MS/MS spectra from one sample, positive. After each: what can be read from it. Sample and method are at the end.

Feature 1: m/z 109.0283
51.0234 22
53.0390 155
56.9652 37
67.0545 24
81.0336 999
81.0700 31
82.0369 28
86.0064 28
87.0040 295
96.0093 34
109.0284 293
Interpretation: Composition C6H5O2+; not identified further. (p = 1.00). Retention time: 26 s.
Peak formulas, by exact mass: m/z 53.0390 C4H5+ (loss of C2O2) | m/z 81.0336 C5H5O+ (loss of CO) | m/z 109.0284 precursor
Chance of each structure: 1,4-benzoquinone, O=C1C=CC(=O)C=C1 as [M+H]+ (0.27) | 5-Hydroxymethyl-2-furancarboxaldehyde, O=Cc1ccc(CO)o1 as [M+H-H2O]+ (0.10) | 1,2-Benzoquinone, O=C1C=CC=CC1=O as [M+H]+ (0.06) | other (0.57)

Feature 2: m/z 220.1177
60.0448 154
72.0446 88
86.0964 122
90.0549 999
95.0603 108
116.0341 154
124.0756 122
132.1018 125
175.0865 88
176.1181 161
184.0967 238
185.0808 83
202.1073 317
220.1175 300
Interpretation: Composition C9H18NO5+; not identified further. (p = 1.00). Retention time: 27 s.
Peak formulas, by exact mass: m/z 60.0448 C2H6NO+ (loss of C7H12O4) | m/z 72.0446 C3H6NO+ (loss of C6H12O4) | m/z 86.0964 C5H12N+ (loss of C4H6O5) | m/z 90.0549 C3H8NO2+ (loss of C6H10O3) | m/z 116.0341 C4H6NO3+ (loss of C5H12O2) | m/z 124.0756 C7H10NO+ (loss of C2H8O4) | m/z 132.1018 C6H14NO2+ (loss of C3H4O3) | m/z 184.0967 C9H14NO3+ (loss of 2 H2O) | m/z 185.0808 C9H13O4+ (loss of H2O + NH3) | m/z 202.1073 C9H16NO4+ (loss of H2O) | m/z 220.1175 precursor

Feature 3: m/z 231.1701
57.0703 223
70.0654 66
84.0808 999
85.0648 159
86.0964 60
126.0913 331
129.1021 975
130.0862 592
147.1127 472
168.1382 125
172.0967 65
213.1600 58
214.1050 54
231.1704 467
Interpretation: C11H23N2O3+; most likely C11H22N2O3 as [M+H]+. No structure assigned. Likely class: Carboxylic acids and derivatives. (p = 0.97). Retention time: 29 s.
Peak formulas, by exact mass: m/z 57.0703 C4H9+ (loss of C7H14N2O3) | m/z 70.0654 C4H8N+ (loss of C7H15NO3) | m/z 84.0808 C5H10N+ (loss of C6H13NO3) | m/z 85.0648 C5H9O+ (loss of C6H14N2O2) | m/z 86.0964 C5H12N+ (loss of C6H11NO3) | m/z 126.0913 C7H12NO+ (loss of C4H11NO2) | m/z 129.1021 C6H13N2O+ (loss of C5H10O2) | m/z 130.0862 C6H12NO2+ (loss of C5H11NO) | m/z 147.1127 C6H15N2O2+ (loss of C5H8O) | m/z 168.1382 C10H18NO+ (loss of CH5NO2) | m/z 172.0967 C8H14NO3+ (loss of C3H9N) | m/z 213.1600 C11H21N2O2+ (loss of H2O) | m/z 231.1704 precursor
Chance of each structure for C11H22N2O3 [M+H]+: 6-amino-2-(3-methylbutanoylamino)hexanoic acid, CC(C)CC(=O)NC(CCCCN)C(=O)O (0.12) | Lys-C5:0, CCCCC(=O)NC(CCCCN)C(=O)O (in silico) (0.12) | 2-amino-6-(pentanoylamino)hexanoic acid, CCCCC(=O)NCCCCC(N)C(=O)O (in silico) (0.03) | other (0.73)

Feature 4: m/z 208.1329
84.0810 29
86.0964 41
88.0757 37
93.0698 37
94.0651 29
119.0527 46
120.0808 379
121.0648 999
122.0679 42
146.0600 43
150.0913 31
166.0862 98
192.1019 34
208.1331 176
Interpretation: Composition C12H18NO2+; not identified further. (p = 1.00). Retention time: 30 s.
Peak formulas, by exact mass: m/z 86.0964 C5H12N+ (loss of C7H6O2) | m/z 120.0808 C8H10N+ (loss of C4H8O2) | m/z 121.0648 C8H9O+ (loss of C4H9NO) | m/z 146.0600 C9H8NO+ (loss of C3H10O) | m/z 166.0862 C9H12NO2+ (loss of C3H6) | m/z 208.1331 precursor

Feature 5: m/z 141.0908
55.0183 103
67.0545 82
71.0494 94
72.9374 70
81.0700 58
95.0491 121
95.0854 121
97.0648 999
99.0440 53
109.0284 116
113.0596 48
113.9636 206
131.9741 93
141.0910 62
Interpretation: Composition C8H13O2+; not identified further. (p = 0.99). Retention time: 31 s.
Peak formulas, by exact mass: m/z 55.0183 C3H3O+ (loss of C5H10O) | m/z 67.0545 C5H7+ (loss of C3H6O2) | m/z 71.0494 C4H7O+ (loss of C4H6O) | m/z 81.0700 C6H9+ (loss of C2H4O2) | m/z 95.0491 C6H7O+ (loss of C2H6O) | m/z 95.0854 C7H11+ (loss of CH2O2) | m/z 97.0648 C6H9O+ (loss of C2H4O) | m/z 99.0440 C5H7O2+ (loss of C3H6) | m/z 113.0596 C6H9O2+ (loss of C2H4) | m/z 141.0910 precursor

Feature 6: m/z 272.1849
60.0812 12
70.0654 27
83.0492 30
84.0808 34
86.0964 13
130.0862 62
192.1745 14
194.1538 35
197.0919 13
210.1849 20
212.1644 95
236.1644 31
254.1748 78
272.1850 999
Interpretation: C14H26NO4+; most likely C14H25NO4 as [M+H]+. No structure assigned. (p = 0.86). Retention time: 31 s.
Peak formulas, by exact mass: m/z 60.0812 C3H10N+ | m/z 70.0654 C4H8N+ | m/z 83.0492 C5H7O+ (loss of C9H19NO3) | m/z 84.0808 C5H10N+ (loss of C9H16O4) | m/z 86.0964 C5H12N+ (loss of C9H14O4) | m/z 130.0862 C6H12NO2+ (loss of C8H14O2) | m/z 192.1745 C13H22N+ (loss of CH4O4) | m/z 194.1538 C12H20NO+ (loss of C2H6O3) | m/z 210.1849 C13H24NO+ (loss of CH2O3) | m/z 212.1644 C12H22NO2+ (loss of C2H4O2) | m/z 236.1644 C14H22NO2+ (loss of 2 H2O) | m/z 254.1748 C14H24NO3+ (loss of H2O) | m/z 272.1850 precursor

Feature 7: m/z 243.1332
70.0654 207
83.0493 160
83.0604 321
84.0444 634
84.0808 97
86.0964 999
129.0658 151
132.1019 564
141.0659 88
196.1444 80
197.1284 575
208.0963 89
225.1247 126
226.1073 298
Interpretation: Composition C11H19N2O4+; not identified further. Likely class: Carboxylic acids and derivatives. (p = 1.00). Retention time: 35 s.
Peak formulas, by exact mass: m/z 70.0654 C4H8N+ (loss of C7H11NO4) | m/z 83.0493 C5H7O+ (loss of C6H12N2O3) | m/z 83.0604 C4H7N2+ (loss of C7H12O4) | m/z 84.0444 C4H6NO+ (loss of C7H13NO3) | m/z 84.0808 C5H10N+ (loss of C6H9NO4) | m/z 86.0964 C5H12N+ (loss of C6H7NO4) | m/z 129.0658 C5H9N2O2+ (loss of C6H10O2) | m/z 132.1019 C6H14NO2+ (loss of C5H5NO2) | m/z 141.0659 C6H9N2O2+ (loss of C5H10O2) | m/z 197.1284 C10H17N2O2+ (loss of CH2O2) | m/z 208.0963 C11H14NO3+ (loss of H2O + NH3) | m/z 226.1073 C11H16NO4+ (loss of NH3)

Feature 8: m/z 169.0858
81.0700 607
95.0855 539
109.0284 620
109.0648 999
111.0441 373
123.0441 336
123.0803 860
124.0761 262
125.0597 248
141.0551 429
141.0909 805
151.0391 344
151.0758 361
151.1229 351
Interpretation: Ion C9H13O3+; neutral C9H12O3, RDBE 4; structure open. Retention time: 35 s.
Peak formulas, by exact mass: m/z 81.0700 C6H9+ (loss of C3H4O3) | m/z 95.0855 C7H11+ (loss of C2H2O3) | m/z 109.0284 C6H5O2+ (loss of C3H8O) | m/z 109.0648 C7H9O+ (loss of C2H4O2) | m/z 111.0441 C6H7O2+ (loss of C3H6O) | m/z 123.0441 C7H7O2+ (loss of C2H6O) | m/z 123.0803 C8H11O+ (loss of CH2O2) | m/z 125.0597 C7H9O2+ (loss of C2H4O) | m/z 141.0551 C7H9O3+ (loss of C2H4) | m/z 141.0909 C8H13O2+ (loss of CO) | m/z 151.0758 C9H11O2+ (loss of H2O)

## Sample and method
Source given for the study: environmental samples
MS platform: Q Exactive
Preparation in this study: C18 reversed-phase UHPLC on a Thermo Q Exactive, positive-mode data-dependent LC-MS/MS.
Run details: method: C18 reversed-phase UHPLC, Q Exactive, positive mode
Data set: EMP 500 Metabolomics
Repository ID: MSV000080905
